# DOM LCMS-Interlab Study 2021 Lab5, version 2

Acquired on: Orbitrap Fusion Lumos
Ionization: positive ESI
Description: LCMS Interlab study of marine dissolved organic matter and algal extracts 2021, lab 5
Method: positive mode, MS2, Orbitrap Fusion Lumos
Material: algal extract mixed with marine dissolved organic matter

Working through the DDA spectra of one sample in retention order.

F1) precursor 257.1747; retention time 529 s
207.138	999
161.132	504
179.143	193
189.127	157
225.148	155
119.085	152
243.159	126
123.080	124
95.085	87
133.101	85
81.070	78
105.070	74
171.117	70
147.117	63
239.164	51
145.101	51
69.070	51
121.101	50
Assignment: Likely formula C14H24O4 ([M+H]+, ion C14H25O4+). Estimated probability 0.97.
Fragment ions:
- 69.070: C5H9+
- 81.070: C6H9+
- 95.085: C7H11+
- 105.070: C8H9+
- 119.085: C9H11+
- 121.101: C9H13+
- 123.080: C8H11O+
- 133.101: C10H13+
- 145.101: C11H13+
- 147.117: C11H15+
- 161.132: C12H17+ loss of C2H8O4
- 171.117: C13H15+ loss of CH10O4
- 179.143: C12H19O+ loss of C2H6O3
- 189.127: C13H17O+ loss of CH8O3
- 207.138: C13H19O2+ loss of CH6O2
- 225.148: C13H21O3+ loss of CH4O
- 239.164: C14H23O3+ loss of H2O
- 243.159: C13H23O4+ loss of CH2

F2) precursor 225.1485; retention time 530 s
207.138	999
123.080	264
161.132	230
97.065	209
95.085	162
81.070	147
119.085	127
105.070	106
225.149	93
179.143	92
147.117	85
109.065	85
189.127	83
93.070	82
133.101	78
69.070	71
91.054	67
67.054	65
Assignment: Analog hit: FA 18:2;O3 | [M+H-2H2O]+ | delta -68.0626 | -C5H8. (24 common, 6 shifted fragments) Ion formula C13H21O3+. The scaffold is a hypothesis. May be an in-source fragment of F1.
Fragment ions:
- 67.054: C5H7+
- 69.070: C5H9+
- 81.070: C6H9+
- 91.054: C7H7+
- 93.070: C7H9+
- 95.085: C7H11+
- 97.065: C6H9O+
- 105.070: C8H9+
- 109.065: C7H9O+
- 119.085: C9H11+
- 123.080: C8H11O+
- 133.101: C10H13+ loss of C3H8O3
- 147.117: C11H15+ loss of C2H6O3
- 161.132: C12H17+ loss of CH2O2 + H2O
- 179.143: C12H19O+ loss of CH2O2
- 189.127: C13H17O+ loss of 2 H2O
- 207.138: C13H19O2+ loss of H2O
- 225.149: C13H21O3+ (precursor)

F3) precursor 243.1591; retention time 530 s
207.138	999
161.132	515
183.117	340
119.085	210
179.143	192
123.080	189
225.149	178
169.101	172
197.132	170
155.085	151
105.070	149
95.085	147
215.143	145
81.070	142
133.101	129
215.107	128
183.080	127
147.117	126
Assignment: Ion formula C13H23O4+; adduct and structure open. Estimated probability 0.98.
Fragment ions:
- 81.070: C6H9+
- 95.085: C7H11+
- 105.070: C8H9+
- 119.085: C9H11+
- 123.080: C8H11O+
- 133.101: C10H13+
- 147.117: C11H15+ loss of C2H8O4
- 155.085: C12H11+ loss of CH12O4
- 161.132: C12H17+ loss of CH6O4
- 179.143: C12H19O+ loss of CH2O2 + H2O
- 207.138: C13H19O2+ loss of 2 H2O
- 225.149: C13H21O3+ loss of H2O

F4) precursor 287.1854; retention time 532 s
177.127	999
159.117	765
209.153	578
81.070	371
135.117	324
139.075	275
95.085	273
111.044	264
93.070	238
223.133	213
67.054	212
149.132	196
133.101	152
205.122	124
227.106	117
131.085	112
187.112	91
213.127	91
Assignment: Likely formula C15H26O5 ([M+H]+, ion C15H27O5+). Estimated probability 0.98.
Fragment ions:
- 67.054: C5H7+
- 81.070: C6H9+
- 93.070: C7H9+
- 95.085: C7H11+
- 111.044: C6H7O2+
- 131.085: C10H11+
- 133.101: C10H13+
- 135.117: C10H15+
- 139.075: C8H11O2+
- 149.132: C11H17+
- 159.117: C12H15+
- 177.127: C12H17O+
- 187.112: C13H15O+
- 205.122: C13H17O2+ loss of C2H10O3
- 209.153: C13H21O2+ loss of C2H6O3
- 223.133: C13H19O3+ loss of C2H8O2

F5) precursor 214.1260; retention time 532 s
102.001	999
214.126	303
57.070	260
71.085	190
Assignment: [M+H]+ of C11H19NOS: Octhilinone, CCCCCCCCn1sccc1=O. Estimated probability 0.97.
Ranked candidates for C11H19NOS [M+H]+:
- Octhilinone, CCCCCCCCn1sccc1=O (0.97)
- other (0.03)
Fragment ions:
- 57.070: C4H9+ from *CCCC
- 71.085: C5H11+ from *CCCCC
- 102.001: C3H4NOS+
- 214.126: C11H20NOS+ (precursor)

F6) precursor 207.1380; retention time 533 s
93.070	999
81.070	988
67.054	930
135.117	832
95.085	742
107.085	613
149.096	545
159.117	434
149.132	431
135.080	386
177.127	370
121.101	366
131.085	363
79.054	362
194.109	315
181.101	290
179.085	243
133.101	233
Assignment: Ion formula C13H19O2+; adduct and structure open. Estimated probability 0.99.
Fragment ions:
- 67.054: C5H7+
- 79.054: C6H7+
- 81.070: C6H9+
- 93.070: C7H9+
- 95.085: C7H11+
- 107.085: C8H11+
- 121.101: C9H13+ loss of C4H6O2
- 131.085: C10H11+ loss of C3H8O2
- 133.101: C10H13+ loss of C3H6O2
- 135.080: C9H11O+ loss of C4H8O
- 135.117: C10H15+ loss of C3H4O2
- 149.096: C10H13O+ loss of C3H6O
- 149.132: C11H17+ loss of C2H2O2
- 159.117: C12H15+ loss of CH4O2
- 177.127: C12H17O+ loss of CH2O

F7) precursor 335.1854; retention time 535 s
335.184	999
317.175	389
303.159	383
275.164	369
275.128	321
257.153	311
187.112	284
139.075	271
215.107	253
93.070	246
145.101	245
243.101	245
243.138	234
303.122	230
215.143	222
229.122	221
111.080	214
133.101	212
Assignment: Ion formula C19H27O5+; adduct and structure open. Estimated probability 1.00.
Fragment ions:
- 93.070: C7H9+
- 111.080: C7H11O+
- 133.101: C10H13+
- 139.075: C8H11O2+
- 145.101: C11H13+
- 187.112: C13H15O+
- 215.107: C14H15O2+
- 215.143: C15H19O+
- 229.122: C15H17O2+
- 243.138: C16H19O2+ loss of C3H8O3
- 257.153: C17H21O2+ loss of C2H6O3
- 275.128: C16H19O4+ loss of C3H8O
- 275.164: C17H23O3+ loss of C2H4O2
- 303.159: C18H23O4+ loss of CH4O
- 317.175: C19H25O4+ loss of H2O
- 335.184: C19H27O5+ (precursor)

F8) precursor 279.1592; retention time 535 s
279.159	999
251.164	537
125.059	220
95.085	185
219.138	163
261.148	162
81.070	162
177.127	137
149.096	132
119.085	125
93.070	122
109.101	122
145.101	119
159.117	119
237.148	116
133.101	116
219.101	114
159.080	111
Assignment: Ion formula C16H23O4+; adduct and structure open. Estimated probability 1.00.
Fragment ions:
- 81.070: C6H9+
- 93.070: C7H9+
- 95.085: C7H11+
- 109.101: C8H13+
- 119.085: C9H11+
- 125.059: C7H9O2+
- 133.101: C10H13+
- 145.101: C11H13+
- 149.096: C10H13O+
- 159.080: C11H11O+
- 159.117: C12H15+
- 177.127: C12H17O+
- 219.101: C13H15O3+ loss of C3H8O
- 219.138: C14H19O2+ loss of C2H4O2
- 237.148: C14H21O3+ loss of C2H2O
- 251.164: C15H23O3+ loss of CO
- 261.148: C16H21O3+ loss of H2O
- 279.159: C16H23O4+ (precursor)
